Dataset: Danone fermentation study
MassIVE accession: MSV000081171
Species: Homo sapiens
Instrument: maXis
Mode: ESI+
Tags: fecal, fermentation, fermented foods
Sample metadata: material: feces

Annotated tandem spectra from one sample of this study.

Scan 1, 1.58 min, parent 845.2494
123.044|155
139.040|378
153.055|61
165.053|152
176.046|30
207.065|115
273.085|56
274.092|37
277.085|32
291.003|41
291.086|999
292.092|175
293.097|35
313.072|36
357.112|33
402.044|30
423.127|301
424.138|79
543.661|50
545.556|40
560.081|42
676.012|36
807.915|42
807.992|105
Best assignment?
Ion formula C40H45O20+; adduct and structure open. Likely class: Flavonoids.
Structure candidates for C20H22O10 [2M+H]+, most likely first: 0.30 Oc1ccc(C2Oc3cc(OC4OCC(O)C(O)C4O)cc(O)c3CC2O)cc1O | 0.08 OCC1OC(Oc2cc(O)c3c(c2)OC(c2ccc(O)c(O)c2)C(O)C3)C(O)C1O | 0.62 something else
Peak assignments: 123.044: C7H7O2+ | 153.055: C8H9O3+ | 207.065: C11H11O4+ | 291.086: C15H15O6+ | 423.127: C20H23O10+

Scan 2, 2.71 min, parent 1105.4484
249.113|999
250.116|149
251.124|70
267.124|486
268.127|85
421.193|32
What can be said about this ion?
Ion formula C54H73O24+; adduct and structure open. Likely class: Lignan glycosides.
Structure candidates for C27H36O12 [2M+H]+, most likely first: 0.30 Lyoniside, COc1cc(C2c3c(cc(OC)c(O)c3OC)CC(CO)C2COC2OCC(O)C(O)C2O)cc(OC)c1O | 0.12 COc1cc(C2c3c(cc(OC)c(OC4OCC(O)C(O)C4O)c3OC)CC(CO)C2CO)cc(OC)c1O | 0.04 COc1cc(C2c3c(cc(OC)c(O)c3OC)CC(COC3C(O)OCC(O)C3O)C2CO)cc(OC)c1O | 0.54 something else
Peak assignments: 249.113: C14H17O4+ | 267.124: C14H19O5+

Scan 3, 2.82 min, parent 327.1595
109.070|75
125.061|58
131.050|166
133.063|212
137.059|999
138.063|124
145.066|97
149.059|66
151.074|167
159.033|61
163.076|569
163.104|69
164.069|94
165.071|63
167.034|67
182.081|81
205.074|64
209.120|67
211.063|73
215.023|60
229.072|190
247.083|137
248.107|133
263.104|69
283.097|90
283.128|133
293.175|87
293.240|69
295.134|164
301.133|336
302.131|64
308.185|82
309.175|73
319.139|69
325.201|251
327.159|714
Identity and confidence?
Ion formula C20H23O4+; adduct and structure open.
Structure candidates for C20H26O6 [M+H-2H2O]+, most likely first: 0.26 Secoisolariciresinol, COc1cc(CC(CO)C(CO)Cc2ccc(O)c(OC)c2)ccc1O | 0.74 something else
Peak assignments: 131.050: C9H7O+ | 137.059: C8H9O2+ | 145.066: C10H9O+ | 149.059: C9H9O2+ | 163.076: C10H11O2+ | 165.071: C13H9+ | 167.034: C8H7O4+ | 283.097: C17H15O4+ loss of C3H8 | 295.134: C19H19O3+ loss of CH4O | 327.159: C20H23O4+ (precursor)

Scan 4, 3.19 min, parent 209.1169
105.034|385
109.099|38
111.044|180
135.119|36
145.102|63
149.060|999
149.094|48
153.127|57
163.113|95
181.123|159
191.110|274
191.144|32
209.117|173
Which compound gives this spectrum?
Ion C12H17O3+, likely [M+H]+ of C12H16O3; structure open. Likely class: Benzene and substituted derivatives.
Structure candidates for C12H16O3 [M+H]+, most likely first: 0.24 2-propoxyethyl benzoate, CCCOCCOC(=O)c1ccccc1 | 0.07 2-propan-2-yloxyethyl benzoate, CC(C)OCCOC(=O)c1ccccc1 | 0.69 something else
Peak assignments: 105.034: C7H5O+ | 111.044: C6H7O2+ loss of C6H10O | 149.060: C9H9O2+ loss of C3H8O | 153.127: C10H17O+ loss of C2O2 | 181.123: C11H17O2+ loss of CO | 209.117: C12H17O3+ (precursor)

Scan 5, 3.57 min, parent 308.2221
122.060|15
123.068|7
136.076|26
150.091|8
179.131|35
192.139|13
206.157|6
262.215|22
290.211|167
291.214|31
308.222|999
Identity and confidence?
Ion C18H30NO3+, likely [M+H]+ of C18H29NO3; structure open. Likely class: Pyridines and derivatives.
Peak assignments: 122.060: C7H8NO+ | 136.076: C8H10NO+ | 150.091: C9H12NO+ | 179.131: C11H17NO+• | 192.139: C12H18NO+ | 290.211: C18H28NO2+ loss of H2O | 308.222: C18H30NO3+ (precursor)

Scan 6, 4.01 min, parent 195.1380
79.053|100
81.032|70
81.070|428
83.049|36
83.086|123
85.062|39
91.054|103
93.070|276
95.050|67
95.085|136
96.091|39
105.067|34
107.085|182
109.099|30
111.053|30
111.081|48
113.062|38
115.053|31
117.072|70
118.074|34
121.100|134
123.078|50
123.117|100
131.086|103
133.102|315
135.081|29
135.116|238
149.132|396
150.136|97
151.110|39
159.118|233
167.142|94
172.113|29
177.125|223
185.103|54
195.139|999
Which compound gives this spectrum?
Ion formula C12H19O2+; adduct and structure open.
Peak assignments: 81.070: C6H9+ | 83.049: C5H7O+ | 83.086: C6H11+ | 91.054: C7H7+ | 93.070: C7H9+ | 95.050: C6H7O+ | 95.085: C7H11+ | 107.085: C8H11+ loss of C4H8O2 | 111.081: C7H11O+ loss of C5H8O | 121.100: C9H13+ loss of C3H6O2 | 123.117: C9H15+ loss of C3H4O2 | 131.086: C10H11+ loss of C2H8O2 | 133.102: C10H13+ loss of C2H6O2 | 135.081: C9H11O+ loss of C3H8O | 135.116: C10H15+ loss of C2H4O2 | 149.132: C11H17+ loss of CH2O2 | 167.142: C11H19O+ loss of CO | 195.139: C12H19O2+ (precursor)

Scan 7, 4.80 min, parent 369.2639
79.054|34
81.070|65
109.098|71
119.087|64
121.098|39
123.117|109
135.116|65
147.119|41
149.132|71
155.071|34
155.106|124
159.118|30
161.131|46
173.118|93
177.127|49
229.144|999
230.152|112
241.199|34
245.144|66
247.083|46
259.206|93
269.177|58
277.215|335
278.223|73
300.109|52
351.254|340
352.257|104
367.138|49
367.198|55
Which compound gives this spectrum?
Tentative composition C21H37O5+.
Peak assignments: 81.070: C6H9+ | 123.117: C9H15+ | 135.116: C10H15+ | 149.132: C11H17+ | 173.118: C9H17O3+ | 177.127: C12H17O+ | 229.144: C12H21O4+ | 259.206: C18H27O+ | 277.215: C18H29O2+ loss of C3H8O3 | 351.254: C21H35O4+ loss of H2O

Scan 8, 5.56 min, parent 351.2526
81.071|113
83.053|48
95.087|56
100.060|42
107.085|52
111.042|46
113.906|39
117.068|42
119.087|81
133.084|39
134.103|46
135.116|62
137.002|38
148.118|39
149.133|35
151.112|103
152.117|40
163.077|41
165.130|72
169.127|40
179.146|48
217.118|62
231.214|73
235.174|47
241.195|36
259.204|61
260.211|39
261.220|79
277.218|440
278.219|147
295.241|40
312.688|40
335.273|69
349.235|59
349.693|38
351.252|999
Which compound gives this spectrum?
Ion formula C21H35O4+; adduct and structure open.
Peak assignments: 81.071: C6H9+ | 107.085: C8H11+ | 135.116: C10H15+ | 149.133: C11H17+ | 151.112: C10H15O+ | 241.195: C18H25+ | 259.204: C18H27O+ loss of C3H8O3 | 261.220: C18H29O+ loss of C3H6O3 | 277.218: C18H29O2+ loss of C3H6O2 | 351.252: C21H35O4+ (precursor)

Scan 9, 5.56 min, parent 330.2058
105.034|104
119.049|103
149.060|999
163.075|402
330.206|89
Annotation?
Ion formula C20H28NO3+; adduct and structure open.
Peak assignments: 105.034: C7H5O+ | 119.049: C8H7O+ | 149.060: C9H9O2+ | 163.075: C10H11O2+ | 330.206: C20H28NO3+ (precursor)

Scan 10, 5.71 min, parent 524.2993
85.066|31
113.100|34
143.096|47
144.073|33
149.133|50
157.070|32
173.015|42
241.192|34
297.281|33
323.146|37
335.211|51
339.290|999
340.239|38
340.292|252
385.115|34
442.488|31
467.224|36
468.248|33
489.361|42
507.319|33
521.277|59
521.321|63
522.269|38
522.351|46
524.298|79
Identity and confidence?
Ion formula C24H47NO9P+; adduct and structure open. Likely class: Glycerophospholipids.
Peak assignments: 149.133: C11H17+ | 339.290: C21H39O3+ | 524.298: C24H47NO9P+ (precursor)

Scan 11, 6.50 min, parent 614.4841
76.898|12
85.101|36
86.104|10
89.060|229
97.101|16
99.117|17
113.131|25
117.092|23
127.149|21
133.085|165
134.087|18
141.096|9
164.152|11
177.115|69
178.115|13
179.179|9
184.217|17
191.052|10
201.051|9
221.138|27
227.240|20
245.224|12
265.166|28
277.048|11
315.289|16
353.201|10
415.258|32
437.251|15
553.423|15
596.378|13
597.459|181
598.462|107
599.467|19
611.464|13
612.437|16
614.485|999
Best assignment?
Ion formula C31H68NO10+; adduct and structure open. Likely class: Organooxygen compounds.
Peak assignments: 85.101: C6H13+ | 89.060: C4H9O2+ | 97.101: C7H13+ | 99.117: C7H15+ | 127.149: C9H19+ | 133.085: C6H13O3+ | 177.115: C11H15NO+• | 179.179: C13H23+ | 221.138: C10H21O5+ | 265.166: C15H23NO3+• | 315.289: C19H39O3+ | 597.459: C31H65O10+ loss of NH3 | 614.485: C31H68NO10+ (precursor)

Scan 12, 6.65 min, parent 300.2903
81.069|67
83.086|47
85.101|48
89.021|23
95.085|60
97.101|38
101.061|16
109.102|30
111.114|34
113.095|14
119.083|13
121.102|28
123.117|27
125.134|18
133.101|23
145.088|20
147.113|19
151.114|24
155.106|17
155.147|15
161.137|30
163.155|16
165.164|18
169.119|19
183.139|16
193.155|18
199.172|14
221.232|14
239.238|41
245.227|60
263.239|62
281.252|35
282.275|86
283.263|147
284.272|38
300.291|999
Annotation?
Ion formula C18H38NO2+; adduct and structure open.
Peak assignments: 81.069: C6H9+ | 83.086: C6H11+ | 85.101: C6H13+ | 95.085: C7H11+ | 97.101: C7H13+ | 109.102: C8H13+ | 113.095: C7H13O+ | 121.102: C9H13+ | 123.117: C9H15+ | 133.101: C10H13+ | 155.106: C9H15O2+ | 239.238: C16H31O+ loss of C2H7NO | 283.263: C18H35O2+ loss of NH3 | 300.291: C18H38NO2+ (precursor)

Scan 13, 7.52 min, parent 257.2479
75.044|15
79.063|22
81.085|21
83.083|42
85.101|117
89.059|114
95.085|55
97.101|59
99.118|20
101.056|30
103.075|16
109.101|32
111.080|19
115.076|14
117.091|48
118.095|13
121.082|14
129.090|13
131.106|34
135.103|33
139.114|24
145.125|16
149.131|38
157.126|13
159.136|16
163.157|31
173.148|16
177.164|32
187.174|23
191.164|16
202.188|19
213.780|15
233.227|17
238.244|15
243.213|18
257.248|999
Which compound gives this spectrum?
Ion formula C16H33O2+; adduct and structure open. Likely class: Fatty Acyls.
Structure candidates for C16H32O2 [M+H]+, most likely first: 0.11 Methyl pentadecanoate, CCCCCCCCCCCCCCC(=O)OC | 0.05 Palmitic acid, CCCCCCCCCCCCCCCC(=O)O | 0.84 something else
Peak assignments: 75.044: C3H7O2+ | 85.101: C6H13+ | 95.085: C7H11+ | 97.101: C7H13+ | 99.118: C7H15+ | 103.075: C5H11O2+ | 109.101: C8H13+ | 111.080: C7H11O+ | 115.076: C6H11O2+ | 117.091: C6H13O2+ | 177.164: C13H21+ loss of C3H12O2 | 257.248: C16H33O2+ (precursor)
